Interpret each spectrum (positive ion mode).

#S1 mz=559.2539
83.0498/42.65 (C5H7O+)
85.0654/30.35 (C5H9O+)
101.0603/12.73 (C5H9O2+)
105.0702/11.04 (C8H9+)
111.0809/38.72 (C7H11O+)
121.1015/42.16 (C9H13+)
133.0652/12.55 (C9H9O+)
175.1483/12.22 (C13H19+)
185.1328/15.54 (C14H17+)
203.1433/100.00 (C14H19O+)
221.1539/45.39 (C14H21O2+)
231.1382/99.51 (C15H19O2+)
249.1485/75.44 (C15H21O3+)
393.1899/22.95 (C21H29O7+)
What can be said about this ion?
Composition C30H39O10+; not identified further. Confidence 0.95. Retention time: 328 s.

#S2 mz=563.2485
85.0654/18.71 (C5H9O+)
107.0859/9.14 (C8H11+)
111.0807/8.73 (C7H11O+)
125.0963/9.21 (C8H13O+)
131.0857/18.35 (C10H11+)
145.1013/39.06 (C11H13+)
147.1169/16.81 (C11H15+)
187.1482/94.19 (C14H19+)
205.1588/100.00 (C14H21O+)
215.1431/19.26 (C15H19O+)
233.1536/68.07 (C15H21O2+)
251.1641/9.42 (C15H23O3+)
377.1957/23.11 (C21H29O6+)
395.2068/11.22 (C21H31O7+)
What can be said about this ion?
Composition C29H39O11+; not identified further. Confidence 0.91. Retention time: 329 s.

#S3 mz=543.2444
83.0498/9.95 (C5H7O+)
85.0653/19.37 (C5H9O+)
101.0602/14.60 (C5H9O2+)
111.0808/18.80 (C7H11O+)
121.1014/25.85 (C9H13+)
185.1326/20.18 (C14H17+)
203.1431/70.75 (C14H19O+)
221.1536/65.33 (C14H21O2+)
231.1379/64.89 (C15H19O2+)
249.1485/100.00 (C15H21O3+)
267.1588/16.09 (C15H23O4+)
375.1797/9.27 (C21H27O6+)
393.1906/48.41 (C21H29O7+)
411.2015/19.35 (C21H31O8+)
What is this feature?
Composition C26H39O12+; not identified further. Confidence 1.00. Retention time: 332 s.

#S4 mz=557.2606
83.0498/13.78 (C5H7O+)
85.0653/28.30 (C5H9O+)
101.0601/14.88 (C5H9O2+)
111.0810/9.61 (C7H11O+)
121.1014/28.86 (C9H13+)
185.1327/12.62 (C14H17+)
203.1431/55.86 (C14H19O+)
221.1537/55.37 (C14H21O2+)
231.1381/44.65 (C15H19O2+)
249.1484/100.00 (C15H21O3+)
267.1583/23.07 (C15H23O4+)
375.1809/7.55 (C21H27O6+)
393.1910/41.24 (C21H29O7+)
411.2009/26.59 (C21H31O8+)
What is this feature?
Composition C27H41O12+; not identified further. Confidence 0.94. Retention time: 333 s.

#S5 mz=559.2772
83.0498/9.28 (C5H7O+)
85.0654/19.90 (C5H9O+)
101.0599/13.93 (C5H9O2+)
111.0807/9.38 (C7H11O+)
121.1012/24.45 (C9H13+)
149.0961/11.49 (C10H13O+)
185.1330/11.83 (C14H17+)
203.1430/54.30 (C14H19O+)
221.1537/49.61 (C14H21O2+)
231.1380/44.34 (C15H19O2+)
249.1486/100.00 (C15H21O3+)
267.1581/21.15 (C15H23O4+)
393.1910/39.38 (C21H29O7+)
411.2042/29.93
What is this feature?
Composition C27H43O12+; not identified further. Confidence 0.96. Retention time: 336 s.

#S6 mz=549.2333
85.0654/13.79 (C5H9O+)
105.0700/9.12 (C8H9+)
111.0807/9.88 (C7H11O+)
131.0856/16.08 (C10H11+)
145.1013/39.50 (C11H13+)
147.1170/17.86 (C11H15+)
177.1641/8.14 (C13H21+)
187.1483/96.39 (C14H19+)
205.1588/100.00 (C14H21O+)
215.1431/19.95 (C15H19O+)
233.1536/74.46 (C15H21O2+)
251.1641/9.07 (C15H23O3+)
377.1960/26.29 (C21H29O6+)
395.2067/13.02 (C21H31O7+)
Which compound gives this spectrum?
Composition C28H37O11+; not identified further. Confidence 0.99. Retention time: 339 s.

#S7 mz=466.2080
84.0450/63.33 (C4H6NO+)
105.0702/8.78 (C8H9+)
115.0394/11.67 (C5H7O3+)
121.1015/18.52 (C9H13+)
126.0552/48.05 (C6H8NO2+)
189.1275/8.22 (C13H17O+)
217.1224/27.05 (C14H17O2+)
235.1331/35.40 (C14H19O3+)
245.1174/33.18 (C15H17O3+)
263.1280/94.34 (C15H19O4+)
281.1386/14.92 (C15H21O5+)
365.1592/10.55 (C19H25O7+)
448.1972/17.44 (C23H30NO8+ loss of H2O)
466.2073/100.00 (precursor)
What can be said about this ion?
Composition C23H32NO9+; not identified further. Confidence 0.93. Retention time: 340 s.

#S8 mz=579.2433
83.0498/8.42 (C5H7O+)
85.0653/20.19 (C5H9O+)
101.0602/13.56 (C5H9O2+)
107.0492/9.59 (C7H7O+)
121.1014/25.88 (C9H13+)
127.0394/9.08 (C6H7O3+)
185.1325/11.14 (C14H17+)
203.1431/53.22 (C14H19O+)
221.1538/56.01 (C14H21O2+)
231.1381/36.57 (C15H19O2+)
249.1486/100.00 (C15H21O3+)
267.1588/16.11 (C15H23O4+)
393.1907/35.69 (C21H29O7+)
411.2008/22.62 (C21H31O8+)
What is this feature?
Composition C29H39O12+; not identified further. Class: Prenol lipids. Confidence 0.94. Retention time: 343 s.

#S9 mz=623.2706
83.0498/8.43 (C5H7O+)
85.0654/28.81 (C5H9O+)
101.0603/19.53 (C5H9O2+)
121.1014/34.52 (C9H13+)
185.1324/14.07 (C14H17+)
203.1431/61.57 (C14H19O+)
213.0758/23.16 (C10H13O5+)
221.1538/65.77 (C14H21O2+)
231.1378/56.45 (C15H19O2+)
249.1487/100.00 (C15H21O3+)
267.1588/23.99 (C15H23O4+)
375.1798/9.33 (C21H27O6+)
393.1913/41.16 (C21H29O7+)
411.2017/28.03 (C21H31O8+)
Best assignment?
Composition C31H43O13+; not identified further. Class: Prenol lipids. Confidence 0.94. Retention time: 344 s.

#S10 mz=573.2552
83.0498/10.80 (C5H7O+)
85.0654/24.10 (C5H9O+)
101.0600/15.17 (C5H9O2+)
121.1015/26.10 (C9H13+)
149.0962/8.15 (C10H13O+)
175.1481/8.31 (C13H19+)
185.1328/12.62 (C14H17+)
203.1430/55.91 (C14H19O+)
221.1537/56.20 (C14H21O2+)
231.1378/37.60 (C15H19O2+)
249.1485/100.00 (C15H21O3+)
267.1602/20.15 (C15H23O4+)
393.1908/40.19 (C21H29O7+)
411.2012/22.89 (C21H31O8+)
What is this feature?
Composition C27H41O13+; not identified further. Confidence 0.95. Retention time: 347 s.

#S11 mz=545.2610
83.0498/7.36 (C5H7O+)
85.0654/26.07 (C5H9O+)
101.0604/12.46 (C5H9O2+)
121.1013/23.11 (C9H13+)
127.0392/6.96 (C6H7O3+)
175.1486/7.70 (C13H19+)
185.1324/12.57 (C14H17+)
203.1432/47.34 (C14H19O+)
221.1536/54.93 (C14H21O2+)
231.1382/44.24 (C15H19O2+)
249.1487/100.00 (C15H21O3+)
267.1589/18.48 (C15H23O4+)
393.1909/46.48 (C21H29O7+)
411.2018/32.69 (C21H31O8+)
Annotation?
Composition C26H41O12+; not identified further. Confidence 1.00. Retention time: 347 s.

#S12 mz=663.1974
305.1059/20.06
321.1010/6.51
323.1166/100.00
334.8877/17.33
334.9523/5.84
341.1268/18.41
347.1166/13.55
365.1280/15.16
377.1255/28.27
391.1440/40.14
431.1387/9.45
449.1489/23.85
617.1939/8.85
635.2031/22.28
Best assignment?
No confident match or formula. Retention time: 357 s.

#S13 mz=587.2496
55.0187/6.48 (C3H3O+)
83.0498/100.00 (C5H7O+)
105.0703/8.19 (C8H9+)
111.0806/25.42 (C7H11O+)
121.1014/10.72 (C9H13+)
145.0285/10.35 (C9H5O2+)
177.0547/94.19 (C10H9O3+)
185.1325/8.73 (C14H17+)
203.1434/53.91 (C14H19O+)
231.1382/54.25 (C15H19O2+)
249.1488/25.95 (C15H21O3+)
334.8672/9.23
334.9119/15.41
587.2431/6.87 (precursor)
Annotation?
Composition C31H39O11+; not identified further. Confidence 0.90. Retention time: 360 s.

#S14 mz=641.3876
86.0970/100.00 (C5H12N+)
185.1282/41.02 (C9H17N2O2+)
215.1392/31.18 (C10H19N2O3+)
227.1756/29.88 (C12H23N2O2+)
231.0973/37.65 (C9H15N2O5+)
243.1341/35.28 (C11H19N2O4+)
298.2122/37.21 (C15H28N3O3+)
326.1719/51.66 (C15H24N3O5+)
338.2076/43.46 (C17H28N3O4+)
344.1823/26.64 (C15H26N3O6+)
409.2442/34.01
439.2542/25.81 (C21H35N4O6+)
510.2914/52.54 (C24H40N5O7+)
623.3771/40.82 (C30H51N6O8+ loss of H2O)
What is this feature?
C30H53N6O9+; most likely C30H52N6O9 as [M+H]+. No structure assigned. Confidence 0.99. Retention time: 372 s.

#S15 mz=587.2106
53.9886/2.71
55.0194/2.33
78.0120/2.48
122.9097/3.24
189.0654/3.34
253.0489/3.92 (C15H9O4+)
343.1696/2.82
433.1834/10.85 (C21H30NaO8+)
551.1901/9.34
569.1979/39.28 (C28H34NaO11+ loss of H2O)
574.5076/3.22
587.2092/100.00 (precursor)
Best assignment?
Composition C28H36NaO12+; not identified further. Confidence 0.98. Retention time: 372 s.

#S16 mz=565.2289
83.0498/10.04 (C5H7O+)
85.0654/26.90 (C5H9O+)
101.0603/12.85 (C5H9O2+)
121.1014/25.00 (C9H13+)
149.0965/10.58 (C10H13O+)
185.1327/14.72 (C14H17+)
203.1432/56.49 (C14H19O+)
221.1537/58.98 (C14H21O2+)
231.1379/47.80 (C15H19O2+)
249.1486/100.00 (C15H21O3+)
267.1587/15.21 (C15H23O4+)
375.1818/9.90 (C21H27O6+)
393.1909/48.10 (C21H29O7+)
411.2014/17.72 (C21H31O8+)
Best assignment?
Composition C28H37O12+; not identified further. Confidence 0.95. Retention time: 373 s.

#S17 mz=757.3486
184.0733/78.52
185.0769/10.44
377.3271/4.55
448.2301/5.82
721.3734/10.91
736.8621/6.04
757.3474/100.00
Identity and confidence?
No annotation. Retention time: 442 s.

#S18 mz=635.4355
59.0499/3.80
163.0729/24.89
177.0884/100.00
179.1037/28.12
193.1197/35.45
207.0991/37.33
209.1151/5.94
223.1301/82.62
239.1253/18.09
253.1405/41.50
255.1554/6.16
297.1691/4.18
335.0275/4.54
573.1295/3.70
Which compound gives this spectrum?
Unknown. Retention time: 448 s.

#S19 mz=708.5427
95.0862/2.38 (C7H11+)
126.0551/3.13 (C6H8NO2+)
144.0659/3.58 (C6H10NO3+)
162.0762/26.34 (C6H12NO4+)
180.0868/26.64 (C6H14NO5+)
204.0865/2.48 (C8H14NO5+)
222.0974/16.13 (C8H16NO6+)
495.2670/6.27
551.3288/7.22
607.3921/5.79
663.4515/3.40
672.5212/6.11
690.5304/18.81 (C41H72NO7+ loss of H2O)
708.5412/100.00 (precursor)
Which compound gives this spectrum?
Tentative: Bacteriohopanetetrol carbapseudopentose ether (C41H73NO8, [M+H]+), CC(CCC(O)C(O)C(O)COC1C(N)C(O)C(O)C1(O)CO)C1CCC2(C)C1CCC1(C)C2CCC2C3(C)CCCC(C)(C)C3CCC21C, or a close isomer. Retention time: 464 s.

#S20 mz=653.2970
465.2270/8.75
479.2470/2.21
480.2523/11.49
503.2432/7.16
535.2710/38.92
538.3169/3.16
561.2484/5.84 (C34H33N4O4+ loss of C3H8O3)
566.2899/2.30
579.2606/95.41 (C34H35N4O5+ loss of C3H6O2)
592.9265/2.25
593.2745/6.48 (C35H37N4O5+ loss of C2H4O2)
594.2834/37.55
621.2714/36.45 (C36H37N4O6+ loss of CH4O)
653.2974/100.00 (precursor)
What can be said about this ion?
C37H41N4O7+; most likely C37H40N4O7 as [M+H]+. No structure assigned. Confidence 0.95. Retention time: 480 s.
Possible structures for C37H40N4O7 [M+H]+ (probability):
C=Cc1c(C)c2cc3nc(c4c5nc(cc6[nH]c(cc1[nH]2)c(C)c6CC)C(C)=C5C(=O)OC4(OC)C(=O)OC)C(CCC(=O)OC)C3C: 0.30
C=Cc1c2[nH]c(c1C)C=C1N=C(C(=C(O)C(=O)OC)C3=NC(=CC4=NC(=C2)C(C)=C4CC)C(C)=C3C(=O)OC)C(CCC(=O)OC)C1C: 0.24
CCC1=C(C=O)c2cc3[nH]c(cc4nc(c5c6[nH]c(cc1n2)c(C)c6C(=O)C5(OC)C(=O)OC)C(CCC(=O)OC)C4C)c(C)c3CC (in silico): 0.03
other: 0.43

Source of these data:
Source: Pinus banksiana
MS platform: Orbitrap Fusion
Sample: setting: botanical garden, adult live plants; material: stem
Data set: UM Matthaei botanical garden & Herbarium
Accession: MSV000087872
